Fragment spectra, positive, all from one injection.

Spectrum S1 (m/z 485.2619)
  89.059; 64 = C4H9O2+
  121.062; 15 = C6H10NaO+
  133.085; 39 = C6H13O3+
  148.998; 28
  150.064; 20
  233.199; 20
  445.365; 16
  471.328; 58
  472.324; 21
  485.260; 100 = C23H43NaO7P+ precursor
Result: Ion C23H43NaO7P+, likely [M+Na]+ of C23H43O7P; structure open. Another ion of the same compound would help confirm this. Estimated probability 0.91. Eluted at 8.0 min.

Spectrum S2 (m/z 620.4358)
  89.060; 12 = C4H9O2+
  121.067; 4
  133.089; 11
  165.092; 6
  177.115; 5
  233.188; 11 = C16H25O+
  277.214; 9 = C18H29O2+
  491.286; 5 = C24H43O10+
  603.408; 21 = C32H59O10+ (NH3 lost)
  620.437; 100 = C32H62NO10+ precursor
Result: Composition C32H62NO10+; not identified further. Estimated probability 0.98. Eluted at 8.1 min.

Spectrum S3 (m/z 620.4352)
  87.042; 5
  89.060; 12 = C4H9O2+
  133.085; 14 = C6H13O3+
  147.075; 6
  165.089; 6 = C10H13O2+
  233.191; 20 = C16H25O+
  277.215; 15 = C18H29O2+
  603.412; 16 = C32H59O10+ (NH3 lost)
  604.419; 6
  620.435; 100 = C32H62NO10+ precursor
Result: Composition C32H62NO10+; not identified further. Estimated probability 0.97. Eluted at 8.1 min.

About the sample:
Source: Citrus sinensis
Mass spectrometer: maXis 4G
Study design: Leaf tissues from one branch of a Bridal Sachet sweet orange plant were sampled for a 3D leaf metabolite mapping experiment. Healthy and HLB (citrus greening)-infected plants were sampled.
Material: leaf
Extract: ethanol (100%)
Dataset: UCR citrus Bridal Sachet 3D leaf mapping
